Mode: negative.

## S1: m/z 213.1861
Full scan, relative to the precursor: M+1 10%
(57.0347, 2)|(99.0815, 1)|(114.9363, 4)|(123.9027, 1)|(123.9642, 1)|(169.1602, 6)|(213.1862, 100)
C13H25O2-; most likely C13H26O2 as [M-H]-. No structure assigned. Estimated probability 0.98. Retention 51 s. Collision energy 77.
Assigned peaks: 57.0347: C3H5O- loss of C10H20O; 99.0815: C6H11O- loss of C7H14O; 169.1602: C11H21O- loss of C2H4O; 213.1862: C13H25O2- precursor

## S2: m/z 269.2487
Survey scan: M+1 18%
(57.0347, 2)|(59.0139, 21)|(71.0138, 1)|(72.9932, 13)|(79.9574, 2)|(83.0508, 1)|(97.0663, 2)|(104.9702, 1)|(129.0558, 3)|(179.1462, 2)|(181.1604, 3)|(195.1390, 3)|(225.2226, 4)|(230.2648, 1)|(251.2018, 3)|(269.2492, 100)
Composition C17H33O2-; not identified further. May be an in-source fragment. Estimated probability 0.99. Retention 51 s. Collision energy 77.
Assigned peaks: 57.0347: C3H5O-; 59.0139: C2H3O2-; 71.0138: C3H3O2- loss of C14H30; 83.0508: C5H7O- loss of C12H26O; 97.0663: C6H9O- loss of C11H24O; 181.1604: C12H21O- loss of C5H12O; 225.2226: C15H29O- loss of C2H4O; 269.2492: C17H33O2- precursor

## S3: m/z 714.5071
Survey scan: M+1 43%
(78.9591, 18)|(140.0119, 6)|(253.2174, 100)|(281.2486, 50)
phosphatidylethanolamine; PE 16:1_18:1; C39H74NO8P; [M-H]-. Retention 52 s. Collision energy 77.
Assigned peaks: 78.9591: O3P-; 140.0119: C2H7NO4P-; 253.2174: C16H29O2-; 281.2486: C18H33O2-

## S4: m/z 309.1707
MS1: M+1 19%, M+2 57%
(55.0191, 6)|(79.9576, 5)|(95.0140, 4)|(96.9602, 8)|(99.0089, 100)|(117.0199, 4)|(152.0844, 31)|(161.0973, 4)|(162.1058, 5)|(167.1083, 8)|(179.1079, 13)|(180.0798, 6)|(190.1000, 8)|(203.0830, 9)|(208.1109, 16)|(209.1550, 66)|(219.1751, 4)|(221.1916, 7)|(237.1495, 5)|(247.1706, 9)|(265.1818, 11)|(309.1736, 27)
Composition C17H25O5-; not identified further. Estimated probability 1.00. Retention 53 s. Collision energy 77.
Assigned peaks: 55.0191: C3H3O-; 95.0140: C5H3O2-; 99.0089: C4H3O3-; 117.0199: C4H5O4- loss of C13H20O; 152.0844: C9H12O2-•; 161.0973: C11H13O- loss of C6H12O4; 167.1083: C10H15O2- loss of C7H10O3; 179.1079: C11H15O2- loss of C6H10O3; 208.1109: C12H16O3-•; 209.1550: C13H21O2- loss of C4H4O3; 219.1751: C15H23O- loss of C2H2O4; 221.1916: C15H25O- loss of C2O4; 237.1495: C14H21O3- loss of C3H4O2; 247.1706: C16H23O2- loss of CH2O3; 265.1818: C16H25O3- loss of CO2; 309.1736: C17H25O5- precursor

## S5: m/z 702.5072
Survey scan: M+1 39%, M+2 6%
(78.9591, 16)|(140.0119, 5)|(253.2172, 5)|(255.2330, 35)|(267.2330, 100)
PE 16:0_17:1, C38H74NO8P, [M-H]-; phosphatidylethanolamine by its class-specific fragments. Retention 53 s. Collision energy 77.
Assigned peaks: 78.9591: O3P-; 140.0119: C2H7NO4P-; 253.2172: C16H29O2-; 255.2330: C16H31O2-; 267.2330: C17H31O2-

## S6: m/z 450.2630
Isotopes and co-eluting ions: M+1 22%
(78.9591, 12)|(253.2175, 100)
Level 3: LPE 16:1 | C21H42NO7P | [M-H]-. Retention 53 s. Collision energy 77.
Assigned peaks: 78.9591: O3P-; 253.2175: C16H29O2- loss of C5H12NO5P

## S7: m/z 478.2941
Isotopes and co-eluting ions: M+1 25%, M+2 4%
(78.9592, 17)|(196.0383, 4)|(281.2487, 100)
Lipid: LPE 18:1 (C23H46NO7P, [M-H]-). Retention 53 s. Collision energy 77.
Assigned peaks: 78.9592: O3P-; 196.0383: C5H11NO5P-; 281.2487: C18H33O2- loss of C5H12NO5P

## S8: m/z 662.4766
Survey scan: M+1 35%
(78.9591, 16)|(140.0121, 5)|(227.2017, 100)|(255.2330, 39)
Lipid: PE 14:0_16:0 (C35H70NO8P, [M-H]-). Retention 53 s. Collision energy 77.
Assigned peaks: 78.9591: O3P-; 140.0121: C2H7NO4P-; 227.2017: C14H27O2-; 255.2330: C16H31O2-

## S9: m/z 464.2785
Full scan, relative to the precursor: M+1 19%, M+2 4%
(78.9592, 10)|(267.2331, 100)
[M-H]- of LPE 17:1, C22H44NO7P (rule-based lipid annotation). Retention 54 s. Collision energy 77.
Assigned peaks: 78.9592: O3P-; 267.2331: C17H31O2- loss of C5H12NO5P

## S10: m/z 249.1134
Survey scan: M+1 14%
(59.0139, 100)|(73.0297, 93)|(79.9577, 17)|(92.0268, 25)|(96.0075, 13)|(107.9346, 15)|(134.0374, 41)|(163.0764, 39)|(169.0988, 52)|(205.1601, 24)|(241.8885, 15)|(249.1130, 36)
C14H17O4-; most likely C14H18O4 as [M-H]-. No structure assigned. Estimated probability 0.96. Retention 54 s. Collision energy 77.
Structure candidates for C14H18O4 [M-H]-, most likely first: CCOc1ccc(C(=O)CCC(C)C(=O)O)cc1 (in silico): 13%; not listed: 87%
Assigned peaks: 59.0139: C2H3O2- loss of C12H14O2; 73.0297: C3H5O2- loss of C11H12O2; 92.0268: C6H4O-•; 134.0374: C8H6O2-•; 163.0764: C10H11O2- loss of C4H6O2; 249.1130: C14H17O4- precursor

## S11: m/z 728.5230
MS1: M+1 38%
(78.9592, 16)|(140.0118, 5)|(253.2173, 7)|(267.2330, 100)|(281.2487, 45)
Head-group and chain ions give phosphatidylethanolamine: PE 17:1_18:1, C40H76NO8P, [M-H]-. Retention 55 s. Collision energy 77.
Assigned peaks: 78.9592: O3P-; 140.0118: C2H7NO4P-; 253.2173: C16H29O2-; 267.2330: C17H31O2-; 281.2487: C18H33O2-

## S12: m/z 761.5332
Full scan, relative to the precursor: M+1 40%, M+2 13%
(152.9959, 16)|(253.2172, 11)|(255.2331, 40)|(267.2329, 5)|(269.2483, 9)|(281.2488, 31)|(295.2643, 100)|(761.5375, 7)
Fragments are those of a phosphatidylglycerol (or its isomer BMP). Mass fits PG 16:0_19:1, C41H79O10P, as [M-H]-. Retention 55 s. Collision energy 77.
Assigned peaks: 152.9959: C3H6O5P-; 253.2172: C16H29O2-; 255.2331: C16H31O2-; 267.2329: C17H31O2-; 269.2483: C17H33O2-; 281.2488: C18H33O2-; 295.2643: C19H35O2-; 761.5375: C41H78O10P- precursor

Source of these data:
Acquired on: Thermo Orbitrap Exploris 240
Run type: pooled QC
Sample: material: Bacterial cells
Dataset: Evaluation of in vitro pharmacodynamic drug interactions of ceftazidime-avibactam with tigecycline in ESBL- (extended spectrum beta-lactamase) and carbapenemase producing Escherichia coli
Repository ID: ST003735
